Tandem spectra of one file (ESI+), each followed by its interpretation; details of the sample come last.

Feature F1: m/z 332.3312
> 50 %: 332.3314 [C23H42N+ precursor]. 15–50 %: 91.0548 [C7H7+]; 240.2687 [C16H34N+ loss of C7H8]. ≤ 4 %: 127.1121; 279.2321.
Assignment: [M]+ of C23H42N: Benzyl-dimethyl-tetradecylammonium, CCCCCCCCCCCCCC[N+](C)(C)Cc1ccccc1, or an isomer much like it. Likely class: Benzene and substituted derivatives. Confidence 0.97. RT 10.4 min.
Possible structures for C23H42N [M]+ (probability): Benzyl-dimethyl-tetradecylammonium, CCCCCCCCCCCCCC[N+](C)(C)Cc1ccccc1, p=0.97; none of these, p=0.03

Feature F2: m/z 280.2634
> 50 %: 81.0705 [C6H9+]; 95.0861 [C7H11+]; 109.1016 [C8H13+]; 245.2267 [C18H29+ loss of H2O + NH3]; 263.2371 [C18H31O+ loss of NH3]. 15–50 %: 83.0862 [C6H11+]; 97.1017 [C7H13+]; 121.1016 [C9H13+]; 133.1013 [C10H13+]; 280.2637 [C18H34NO+ precursor].
Assignment: Ion formula C18H34NO+; adduct and structure open. Likely class: Fatty Acyls. Confidence 0.99. RT 11.0 min.

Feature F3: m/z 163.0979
> 50 %: 122.0717 [C6H8N3+ loss of C2H3N]; 163.0980 [C8H11N4+ precursor]. 15–50 %: 81.0454 [C4H5N2+ loss of C4H6N2]; 82.0532; 97.0766 [C5H9N2+ loss of C3H2N2]; 123.0795 [C6H9N3+•]; 136.0871 [C7H10N3+ loss of HCN]. 4–15 %: 95.0610 [C5H7N2+ loss of C3H4N2]; 121.0763 [C7H9N2+ loss of CH2N2]; 140.0821.
Assignment: Ion formula C8H11N4+; adduct and structure open. Confidence 1.00. RT 11.4 min.

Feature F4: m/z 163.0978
> 50 %: 122.0716 [C6H8N3+ loss of C2H3N]; 163.0979 [C8H11N4+ precursor]. 15–50 %: 81.0454 [C4H5N2+ loss of C4H6N2]; 82.0532; 97.0766 [C5H9N2+ loss of C3H2N2]; 123.0795 [C6H9N3+•]; 136.0871 [C7H10N3+ loss of HCN]. 4–15 %: 95.0609 [C5H7N2+ loss of C3H4N2]; 121.0764 [C7H9N2+ loss of CH2N2]; 140.0820.
Assignment: Ion formula C8H11N4+; adduct and structure open. Confidence 1.00. RT 11.6 min.

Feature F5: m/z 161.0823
> 50 %: 120.0560 [C6H6N3+ loss of C2H3N]; 121.0639 [C6H7N3+•]; 161.0824 [C8H9N4+ precursor]. 15–50 %: 79.0298 [C4H3N2+ loss of C4H6N2]; 93.0453 [C5H5N2+ loss of C3H4N2]; 138.0664. 4–15 %: 107.0610 [C6H7N2+ loss of C2H2N2]; 119.0608 [C7H7N2+ loss of CH2N2]; 134.0715 [C7H8N3+ loss of HCN]. ≤ 4 %: 95.0609 [C5H7N2+ loss of C3H2N2].
Assignment: Ion formula C8H9N4+; adduct and structure open. Confidence 1.00. RT 11.4 min.

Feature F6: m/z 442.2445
> 50 %: 301.1435; 315.1593; 333.1700; 347.1863 [C20H27O5+ loss of C2H9NO3]; 361.1642; 375.1801; 393.1930 [C21H29O7+ loss of CH7NO]. 15–50 %: 255.1383; 273.1489; 343.1543 [C20H23O5+ loss of C2H13NO3].
Assignment: C22H36NO8+; most likely C22H32O8 as [M+NH4]+. No structure assigned. Confidence 0.98. RT 9.7 min.

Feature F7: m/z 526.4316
> 50 %: 89.0603; 133.0861. 15–50 %: 177.1125. 4–15 %: 85.1018 [C6H13+]; 117.0916 [C6H13O2+]; 271.2637 [C17H35O2+]; 315.2888; 327.2024 [C14H31O8+]; 509.4029. ≤ 4 %: 97.1019.
Assignment: C27H60NO8+; most likely C27H56O8 as [M+NH4]+. No structure assigned. Likely class: Organooxygen compounds. Confidence 0.96. RT 11.1 min.
Possible structures for C27H56O8 [M+NH4]+ (probability): CCCCCCCCCCCCCOCCOCCOCCOCCOCCOCCOCCO, p=0.19; CCCCCCCCCCCC(C)OCCOCCOCCOCCOCCOCCOCCO (in silico), p=0.10; none of these, p=0.71

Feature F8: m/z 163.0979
> 50 %: 122.0716 [C6H8N3+ loss of C2H3N]; 163.0979 [C8H11N4+ precursor]. 15–50 %: 81.0454 [C4H5N2+ loss of C4H6N2]; 82.0532; 97.0766 [C5H9N2+ loss of C3H2N2]; 123.0794 [C6H9N3+•]; 136.0871 [C7H10N3+ loss of HCN]; 140.0818. 4–15 %: 95.0609 [C5H7N2+ loss of C3H4N2]. ≤ 4 %: 121.0762.
Assignment: Ion formula C8H11N4+; adduct and structure open. Confidence 1.00. RT 11.1 min.

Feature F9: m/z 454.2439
> 50 %: 327.1595 [C20H23O4+]; 345.1703 [C20H25O5+]; 359.1858 [C21H27O5+ loss of C2H9NO3]; 387.1805; 405.1936 [C22H29O7+ loss of CH7NO]; 419.2062. 15–50 %: 299.1649; 313.1433; 355.1542; 373.1654 [C21H25O6+ loss of C2H11NO2].
Assignment: C23H36NO8+; most likely C23H32O8 as [M+NH4]+. No structure assigned. Confidence 0.98. RT 9.5 min.

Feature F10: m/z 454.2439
> 50 %: 211.1700 [C13H23O2+]; 345.1705 [C20H25O5+]; 359.1858 [C21H27O5+ loss of C2H9NO3]; 405.1918 [C22H29O7+ loss of CH7NO]. 15–50 %: 89.0603 [C4H9O2+]; 285.1494; 327.1594; 373.1656 [C21H25O6+ loss of C2H11NO2]; 387.1788; 419.2044.
Assignment: C23H36NO8+; most likely C23H32O8 as [M+NH4]+. No structure assigned. Confidence 0.96. RT 9.6 min.

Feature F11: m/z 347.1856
> 50 %: 213.1269; 223.1120; 227.1428; 255.1378; 269.1543 [C18H21O2+ loss of C2H6O3]; 287.1651 [C18H23O3+ loss of C2H4O2]; 315.1594 [C19H23O4+ loss of CH4O]; 347.1854 [C20H27O5+ precursor]. 15–50 %: 171.1165; 185.0959 [C13H13O+].
Assignment: Ion formula C20H27O5+; adduct and structure open. Confidence 1.00. RT 9.9 min.

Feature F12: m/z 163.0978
> 50 %: 122.0716 [C6H8N3+ loss of C2H3N]; 163.0980 [C8H11N4+ precursor]. 15–50 %: 81.0454 [C4H5N2+ loss of C4H6N2]; 82.0532; 97.0766 [C5H9N2+ loss of C3H2N2]; 123.0794 [C6H9N3+•]; 136.0871 [C7H10N3+ loss of HCN]. 4–15 %: 95.0610 [C5H7N2+ loss of C3H4N2]; 121.0762 [C7H9N2+ loss of CH2N2]; 140.0819.
Assignment: Ion formula C8H11N4+; adduct and structure open. Confidence 1.00. RT 11.2 min.

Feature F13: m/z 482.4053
> 50 %: 89.0603; 133.0861. 15–50 %: 85.1018 [C6H13+]; 177.1121; 283.1752. 4–15 %: 95.0862 [C7H11+]; 227.2004; 239.1486; 465.3799 [C25H53O7+ loss of NH3]. ≤ 4 %: 195.1226.
Assignment: C25H56NO7+; most likely C25H52O7 as [M+NH4]+. No structure assigned. Likely class: Organooxygen compounds. Confidence 0.98. RT 10.9 min.
Possible structures for C25H52O7 [M+NH4]+ (probability): CCCCCCCCCCCCCOCCOCCOCCOCCOCCOCCO, p=0.30; CC(C)CCCCCCCCCCOCCOCCOCCOCCOCCOCCO, p=0.09; none of these, p=0.61

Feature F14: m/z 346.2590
> 50 %: 201.1640 [C15H21+]; 219.1744 [C15H23O+]; 251.2009 [C16H27O2+ loss of C2H9NO3]. 15–50 %: 81.0706 [C6H9+]; 95.0862 [C7H11+]; 109.1016 [C8H13+]; 121.1016 [C9H13+]; 135.1172 [C10H15+]; 265.1797; 269.1533.
Assignment: C18H36NO5+; most likely C18H32O5 as [M+NH4]+. No structure assigned. Confidence 0.97. RT 10.3 min.

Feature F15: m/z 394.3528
> 50 %: 89.0603; 133.0861; 195.1229 [C8H19O5+]. 4–15 %: 85.1018 [C6H13+]; 107.0708 [C4H11O3+]; 151.0969 [C6H15O4+]; 177.1122; 377.3267 [C21H45O5+ loss of NH3].
Assignment: C21H48NO5+; most likely C21H44O5 as [M+NH4]+. No structure assigned. Likely class: Organooxygen compounds. Confidence 0.98. RT 11.0 min.
Possible structures for C21H44O5 [M+NH4]+ (probability): 2-[2-[2-(2-tridecoxyethoxy)ethoxy]ethoxy]ethanol, CCCCCCCCCCCCCOCCOCCOCCOCCO, p=0.13; 2-[2-[2-(2-tridecan-7-yloxyethoxy)ethoxy]ethoxy]ethanol, CCCCCCC(CCCCCC)OCCOCCOCCOCCO, p=0.06; CCCCCCCCCCCC(C)OCCOCCOCCOCCO (in silico), p=0.04; none of these, p=0.77

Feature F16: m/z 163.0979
> 50 %: 122.0717 [C6H8N3+ loss of C2H3N]; 163.0980 [C8H11N4+ precursor]. 15–50 %: 81.0454 [C4H5N2+ loss of C4H6N2]; 82.0532; 97.0766 [C5H9N2+ loss of C3H2N2]; 123.0794 [C6H9N3+•]; 136.0871 [C7H10N3+ loss of HCN]. 4–15 %: 95.0610 [C5H7N2+ loss of C3H4N2]; 121.0764 [C7H9N2+ loss of CH2N2]; 140.0821.
Assignment: Ion formula C8H11N4+; adduct and structure open. Confidence 1.00. RT 11.3 min.

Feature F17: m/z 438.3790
> 50 %: 89.0603; 133.0861. 15–50 %: 85.1018 [C6H13+]; 117.0550 [C5H9O3+]; 239.1490 [C10H23O6+]; 421.3534 [C23H49O6+ loss of NH3]. 4–15 %: 151.0975 [C6H15O4+]; 177.1123. ≤ 4 %: 195.1231; 267.1435.
Assignment: C23H52NO6+; most likely C23H48O6 as [M+NH4]+. No structure assigned. Likely class: Organooxygen compounds. Confidence 0.98. RT 10.9 min.
Possible structures for C23H48O6 [M+NH4]+ (probability): 2-[2-[2-[2-(2-tridecoxyethoxy)ethoxy]ethoxy]ethoxy]ethanol, CCCCCCCCCCCCCOCCOCCOCCOCCOCCO, p=0.30; none of these, p=0.70

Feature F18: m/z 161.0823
> 50 %: 120.0560 [C6H6N3+ loss of C2H3N]; 121.0638 [C6H7N3+•]; 161.0824 [C8H9N4+ precursor]. 15–50 %: 93.0453 [C5H5N2+ loss of C3H4N2]; 138.0663. 4–15 %: 79.0298 [C4H3N2+ loss of C4H6N2]; 119.0607 [C7H7N2+ loss of CH2N2]; 134.0717 [C7H8N3+ loss of HCN]. ≤ 4 %: 95.0609; 107.0609 [C6H7N2+ loss of C2H2N2].
Assignment: Ion formula C8H9N4+; adduct and structure open. Confidence 1.00. RT 11.3 min.

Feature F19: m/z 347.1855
> 50 %: 227.1424; 255.1385 [C17H19O2+ loss of C3H8O3]; 269.1541 [C18H21O2+ loss of C2H6O3]; 287.1646 [C18H23O3+ loss of C2H4O2]; 315.1594 [C19H23O4+ loss of CH4O]; 347.1858 [C20H27O5+ precursor]. 15–50 %: 95.0861 [C7H11+]; 157.1013 [C12H13+]; 213.1270; 329.1756 [C20H25O4+ loss of H2O].
Assignment: Ion formula C20H27O5+; adduct and structure open. Confidence 1.00. RT 9.8 min.

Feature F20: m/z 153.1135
> 50 %: 112.0874 [C5H10N3+ loss of C2H3N]; 153.1134 [C7H13N4+ precursor]. 15–50 %: 85.0767 [C4H9N2+ loss of C3H4N2]; 95.0610 [C5H7N2+ loss of C2H6N2]; 110.0718 [C5H8N3+ loss of C2H5N]; 111.0797; 111.0919 [C6H11N2+ loss of CH2N2]; 136.0870 [C7H10N3+ loss of NH3]. 4–15 %: 109.0763 [C6H9N2+ loss of CH4N2]; 111.0669 [C4H7N4+ loss of C3H6].
Assignment: Ion formula C7H13N4+; adduct and structure open. Confidence 1.00. RT 11.7 min.

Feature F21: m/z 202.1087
> 50 %: 161.0823 [C8H9N4+ loss of C2H3N]. 15–50 %: 120.0560 [C6H6N3+ loss of C4H6N2]; 179.0928; 202.1091 [C10H12N5+ precursor]. 4–15 %: 79.0298 [C4H3N2+]; 93.0454 [C5H5N2+]; 121.0638; 134.0714 [C7H8N3+ loss of C3H4N2]; 162.0900; 175.0977 [C9H11N4+ loss of HCN].
Assignment: Ion formula C10H12N5+; adduct and structure open. Confidence 0.99. RT 11.7 min.

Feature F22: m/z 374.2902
> 50 %: 279.2320 [C18H31O2+ loss of C2H9NO3]. 15–50 %: 81.0705 [C6H9+]; 95.0861 [C7H11+]; 109.1016 [C8H13+]; 123.1171 [C9H15+]; 229.1953 [C17H25+]; 247.2058 [C17H27O+]; 275.2005; 293.2112. 4–15 %: 135.1170 [C10H15+].
Assignment: C20H40NO5+; most likely C20H36O5 as [M+NH4]+. No structure assigned. Confidence 0.98. RT 10.6 min.

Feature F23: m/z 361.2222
> 50 %: 129.0185 [C5H5O4+]. 15–50 %: 185.0809 [C9H13O4+]. 4–15 %: 81.0704 [C6H9+]; 95.0860 [C7H11+]; 107.0859 [C8H11+]; 157.0133 [C6H5O5+]; 269.1541; 280.1414; 301.1801; 301.2166.
Assignment: [M+H]+ of C18H32O7: Tributyl citrate, CCCCOC(=O)CC(O)(CC(=O)OCCCC)C(=O)OCCCC, or an isomer much like it. Likely class: Carboxylic acids and derivatives. Confidence 0.94. RT 10.5 min.
Possible structures for C18H32O7 [M+H]+ (probability): Tributyl citrate, CCCCOC(=O)CC(O)(CC(=O)OCCCC)C(=O)OCCCC, p=0.28; tris(2-methylpropyl) 2-hydroxypropane-1,2,3-tricarboxylate, CC(C)COC(=O)CC(O)(CC(=O)OCC(C)C)C(=O)OCC(C)C, p=0.04; none of these, p=0.68

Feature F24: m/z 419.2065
> 50 %: 419.2070 [C23H31O7+ precursor]. 15–50 %: 105.0703 [C8H9+]; 107.0863 [C8H11+]; 145.1014 [C11H13+]; 157.1009 [C12H13+]; 267.1388 [C18H19O2+]; 281.1539 [C19H21O2+]; 327.1604 [C20H23O4+ loss of C3H8O3]; 341.1750; 387.1801.
Assignment: Ion formula C23H31O7+; adduct and structure open. Confidence 0.99. RT 9.5 min.

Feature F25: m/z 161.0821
> 50 %: 120.0560 [C6H6N3+ loss of C2H3N]; 121.0638 [C6H7N3+•]; 161.0825 [C8H9N4+ precursor]. 15–50 %: 93.0453 [C5H5N2+ loss of C3H4N2]; 134.0715 [C7H8N3+ loss of HCN]; 138.0666. 4–15 %: 79.0298 [C4H3N2+ loss of C4H6N2]; 95.0610 [C5H7N2+ loss of C3H2N2]. ≤ 4 %: 96.0450; 111.0558.
Assignment: Ion formula C8H9N4+; adduct and structure open. Confidence 1.00. RT 11.7 min.

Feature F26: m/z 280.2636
> 50 %: 81.0706 [C6H9+]; 95.0861 [C7H11+]; 109.1017 [C8H13+]; 245.2266 [C18H29+ loss of H2O + NH3]; 263.2373 [C18H31O+ loss of NH3]. 15–50 %: 83.0862 [C6H11+]; 97.1018 [C7H13+]; 123.1172 [C9H15+]; 133.1015 [C10H13+]; 280.2637 [C18H34NO+ precursor].
Assignment: Ion formula C18H34NO+; adduct and structure open. Likely class: Fatty Acyls. Confidence 0.99. RT 11.3 min.

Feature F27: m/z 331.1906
> 50 %: 101.0602 [C5H9O2+]; 129.0549 [C6H9O3+]; 257.1538 [C17H21O2+ loss of C3H6O2]. 15–50 %: 81.0705 [C6H9+]; 95.0861 [C7H11+]; 135.1171 [C10H15+]; 153.1276 [C10H17O+]; 185.1542 [C11H21O2+]; 299.1645 [C19H23O3+ loss of CH4O]; 331.1905 [C20H27O4+ precursor].
Assignment: Ion formula C20H27O4+; adduct and structure open. Confidence 1.00. RT 10.3 min.

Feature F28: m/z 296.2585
> 50 %: 81.0706 [C6H9+]; 95.0861 [C7H11+]; 121.1014 [C9H13+]; 135.1172 [C10H15+]; 261.2214 [C18H29O+ loss of H2O + NH3]; 279.2320 [C18H31O2+ loss of NH3]. 15–50 %: 93.0705 [C7H9+]; 109.1017 [C8H13+]; 153.1276 [C10H17O+]; 243.2113 [C18H27+ loss of 2 H2O + NH3].
Assignment: Ion formula C18H34NO2+; adduct and structure open. Confidence 1.00. RT 10.3 min.

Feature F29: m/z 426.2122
> 50 %: 129.0913 [C7H13O2+]; 359.1864; 377.1588; 377.1973. 15–50 %: 115.0758 [C6H11O2+]; 257.1165; 271.1683; 299.1651 [C19H23O3+]; 317.1388 [C18H21O5+]; 345.1703 [C20H25O5+ loss of CH7NO3].
Assignment: C21H32NO8+; most likely C21H28O8 as [M+NH4]+. No structure assigned. Confidence 0.93. RT 9.6 min.

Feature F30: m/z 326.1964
> 50 %: 123.0807 [C8H11O+]; 133.1015 [C10H13+]; 157.1014 [C12H13+]; 165.0914 [C10H13O2+]; 207.1021 [C12H15O3+]; 217.1228 [C14H17O2+]; 231.1387 [C15H19O2+ loss of C2H9NO3]; 277.1439 [C16H21O4+ loss of CH7NO]; 291.1951; 309.1721.
Assignment: Ion formula C17H28NO5+; adduct and structure open. Confidence 0.97. RT 9.9 min.

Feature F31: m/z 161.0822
> 50 %: 120.0560 [C6H6N3+ loss of C2H3N]; 121.0639 [C6H7N3+•]; 161.0825 [C8H9N4+ precursor]. 15–50 %: 93.0453 [C5H5N2+ loss of C3H4N2]; 134.0716 [C7H8N3+ loss of HCN]. 4–15 %: 79.0297 [C4H3N2+ loss of C4H6N2]; 138.0664. ≤ 4 %: 96.0449; 111.0558; 119.0609 [C7H7N2+ loss of CH2N2].
Assignment: Ion formula C8H9N4+; adduct and structure open. Confidence 1.00. RT 11.2 min.

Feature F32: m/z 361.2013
> 50 %: 223.1485 [C17H19+]; 269.1536; 283.1700 [C19H23O2+ loss of C2H6O3]; 301.1806 [C19H25O3+ loss of C2H4O2]; 329.1756 [C20H25O4+ loss of CH4O]; 343.1916 [C21H27O4+ loss of H2O]; 361.2016 [C21H29O5+ precursor]. 15–50 %: 241.1233 [C16H17O2+]; 269.1197; 301.1440 [C18H21O4+ loss of C3H8O].
Assignment: Ion formula C21H29O5+; adduct and structure open. Confidence 1.00. RT 9.7 min.

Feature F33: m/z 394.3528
> 50 %: 89.0603; 195.1229 [C8H19O5+]. 15–50 %: 133.0863; 377.3263. 4–15 %: 85.1020 [C6H13+]; 151.0965 [C6H15O4+]; 167.2188; 177.1130; 293.9537. ≤ 4 %: 115.9921.
Assignment: C21H48NO5+; most likely C21H44O5 as [M+NH4]+. No structure assigned. Likely class: Organooxygen compounds. Confidence 0.95. RT 11.1 min.
Possible structures for C21H44O5 [M+NH4]+ (probability): 2-[2-[2-(2-tridecoxyethoxy)ethoxy]ethoxy]ethanol, CCCCCCCCCCCCCOCCOCCOCCOCCO, p=0.13; 2-[2-[2-(2-tridecan-7-yloxyethoxy)ethoxy]ethoxy]ethanol, CCCCCCC(CCCCCC)OCCOCCOCCOCCO, p=0.06; CCCCCCCCCCCC(C)OCCOCCOCCOCCO (in silico), p=0.04; none of these, p=0.77

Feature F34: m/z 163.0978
> 50 %: 122.0716 [C6H8N3+ loss of C2H3N]; 163.0980 [C8H11N4+ precursor]. 15–50 %: 81.0454 [C4H5N2+ loss of C4H6N2]; 82.0532; 97.0766 [C5H9N2+ loss of C3H2N2]; 123.0794 [C6H9N3+•]; 136.0871 [C7H10N3+ loss of HCN]. 4–15 %: 95.0609 [C5H7N2+ loss of C3H4N2]; 121.0763 [C7H9N2+ loss of CH2N2]; 140.0820.
Assignment: Ion formula C8H11N4+; adduct and structure open. Confidence 1.00. RT 11.5 min.

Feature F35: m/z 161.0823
> 50 %: 120.0560 [C6H6N3+ loss of C2H3N]; 121.0638 [C6H7N3+•]; 161.0824 [C8H9N4+ precursor]. 15–50 %: 93.0453 [C5H5N2+ loss of C3H4N2]. 4–15 %: 79.0298 [C4H3N2+ loss of C4H6N2]; 107.0607 [C6H7N2+ loss of C2H2N2]; 119.0608 [C7H7N2+ loss of CH2N2]; 134.0715 [C7H8N3+ loss of HCN]; 138.0664. ≤ 4 %: 96.0450.
Assignment: Ion formula C8H9N4+; adduct and structure open. Confidence 1.00. RT 11.6 min.

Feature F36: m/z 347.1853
> 50 %: 347.1860 [C20H27O5+ precursor]. 15–50 %: 118.0865; 157.1011 [C12H13+]; 171.1171 [C13H15+]; 227.1070 [C15H15O2+]; 269.1542 [C18H21O2+ loss of C2H6O3]; 287.1285 [C17H19O4+ loss of C3H8O]; 287.1646 [C18H23O3+ loss of C2H4O2]; 315.1595 [C19H23O4+ loss of CH4O]; 329.1753 [C20H25O4+ loss of H2O].
Assignment: Ion formula C20H27O5+; adduct and structure open. Confidence 1.00. RT 9.4 min.

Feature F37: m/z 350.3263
> 50 %: 89.0603; 151.0966 [C6H15O4+]. 15–50 %: 85.1018 [C6H13+]; 117.0550 [C5H9O3+]; 133.0862. 4–15 %: 107.0705 [C4H11O3+]; 333.3004 [C19H41O4+ loss of NH3]. ≤ 4 %: 179.0921.
Assignment: C19H44NO4+; most likely C19H40O4 as [M+NH4]+. No structure assigned. Likely class: Organooxygen compounds. Confidence 0.99. RT 10.9 min.
Possible structures for C19H40O4 [M+NH4]+ (probability): 2-[2-(2-tridecoxyethoxy)ethoxy]ethanol, CCCCCCCCCCCCCOCCOCCOCCO, p=0.48; none of these, p=0.52

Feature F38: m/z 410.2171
> 50 %: 182.0580 [C9H10O4+•]; 361.1646. 15–50 %: 233.1171; 241.1230; 255.1384; 283.1334 [C18H19O3+]; 285.2425; 301.1443 [C18H21O4+]; 315.1595 [C19H23O4+ loss of C2H9NO3]; 343.1541.
Assignment: C21H32NO7+; most likely C21H28O7 as [M+NH4]+. No structure assigned. Confidence 0.92. RT 9.6 min.

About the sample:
Source given for the study: environmental samples
MS platform: Q Exactive
Material: seawater dissolved organic matter
Extract: solid-phase extraction, PPL cartridge
Setting: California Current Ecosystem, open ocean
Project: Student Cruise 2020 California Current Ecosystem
